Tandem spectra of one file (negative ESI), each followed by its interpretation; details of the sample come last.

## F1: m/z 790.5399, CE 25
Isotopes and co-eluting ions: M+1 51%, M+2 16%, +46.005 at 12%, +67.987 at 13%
m/z 327.2329(999) C22H31O2- | 283.2691(663) | 790.5355(539) precursor | 227.8487(201) | 480.3107(176) C30H42NO4- | 393.4444(99) | 301.2068(99) | 301.2417(92) | 563.5964(92)
Assignment: Likely formula C45H78NO8P ([M-H]-, ion C45H77NO8P-). Class: Glycerophospholipids. (p = 0.95). RT 1036 s.

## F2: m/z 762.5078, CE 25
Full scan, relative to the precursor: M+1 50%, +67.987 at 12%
m/z 327.2329(999) C22H31O2- | 255.2327(818) C16H31O2- | 762.5067(699) precursor | 283.2422(373) C21H31- | 452.2780(212) C21H43NO7P- | 229.9274(89) | 196.0375(62) C5H11NO5P- | 140.0108(60) C2H7NO4P- | 229.1984(54)
Assignment: Fragments are those of a phosphatidylethanolamine. Mass fits PE 16:0_22:6, C43H74NO8P, as [M-H]-. RT 1037 s.

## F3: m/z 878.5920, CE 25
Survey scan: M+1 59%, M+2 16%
m/z 327.2327(999) C22H31O2- | 818.5723(895) | 283.2693(546) | 301.2162(371) C20H29O2- | 508.3419(185) | 677.1083(142) | 392.1191(130) | 377.2149(130) C28H27N-• | 144.9044(128) | 224.9165(127) | 214.0923(122) C6H16NO7- | 106.0130(121) | 422.1360(113) C20H25NO7P-
Assignment: Likely formula C48H84NO8P ([M+HCOO]-, ion C49H85NO10P-). Class: Glycerophospholipids. (p = 0.96). RT 1038 s.

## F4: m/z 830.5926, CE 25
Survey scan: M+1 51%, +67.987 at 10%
m/z 279.2327(999) C18H31O2- | 770.5684(595) C43H81NO8P- (C2H4O2 lost) | 283.2657(304) | 301.2155(82) | 327.2327(77) C22H31O2- | 168.0443(70) | 140.9965(53) C2H6O5P- | 330.3776(53) | 125.1198(53) | 281.2480(51) C18H33O2- | 163.0809(50) | 272.1189(49) | 119.1515(42)
Assignment: Lipid: PC 18:0_18:2 (C44H84NO8P, [M+HCOO]-). Double-bond positions are not determined. RT 1040 s.

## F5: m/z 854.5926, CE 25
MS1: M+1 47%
m/z 303.2327(999) C20H31O2- | 794.5690(589) C45H81NO8P- (C2H4O2 lost) | 283.2637(367) C18H35O2- | 301.2271(143) | 508.3417(130) C25H51NO7P- | 724.1816(50) | 697.8088(49) | 110.9296(48) | 240.7309(46) | 110.0933(44)
Assignment: Fragments are those of a phosphatidylcholine. Mass fits PC 18:0_20:4, C46H84NO8P, as [M+HCOO]-. RT 1043 s.

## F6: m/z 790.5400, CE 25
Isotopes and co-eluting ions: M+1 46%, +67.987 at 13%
m/z 327.2326(999) C22H31O2- | 283.2690(620) | 790.5361(401) precursor | 480.3091(153) C23H47NO7P- | 720.4111(107) | 325.6952(101) | 229.1948(99)
Assignment: Likely formula C45H78NO8P ([M-H]-, ion C45H77NO8P-). Class: Glycerophospholipids. (p = 0.98). RT 1043 s.

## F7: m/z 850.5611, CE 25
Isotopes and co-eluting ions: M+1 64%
m/z 327.2329(999) C22H31O2- | 790.5375(912) C45H77NO8P- (C2H4O2 lost) | 255.2329(532) C16H31O2- | 301.2234(387) | 283.2436(263) C21H31- | 480.3116(120) C30H42NO4- | 317.7159(107) | 535.5894(88) | 85.9445(82)
Assignment: PC 16:0_22:6, C46H80NO8P, [M+HCOO]-; phosphatidylcholine by its class-specific fragments. RT 1043 s.

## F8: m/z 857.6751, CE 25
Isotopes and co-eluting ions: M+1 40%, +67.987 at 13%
m/z 797.6562(999) | 301.2040(155) | 301.2439(101) | 168.0423(67) C4H11NO4P- | 355.0323(56) | 137.0050(51)
Assignment: SM 42:2;O2, C47H93N2O6P, [M+HCOO]-; sphingomyelin by its class-specific fragments. RT 1044 s.

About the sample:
Organism or sample type: Mus musculus
Instrument: Thermo Q Exactive Plus Orbitrap
Treatment: 24 h fasting then N-acetylcysteine
Time: 3 h NAC
Genotype: wild type
Method: negative mode, reversed phase C18
Material: liver
Sample: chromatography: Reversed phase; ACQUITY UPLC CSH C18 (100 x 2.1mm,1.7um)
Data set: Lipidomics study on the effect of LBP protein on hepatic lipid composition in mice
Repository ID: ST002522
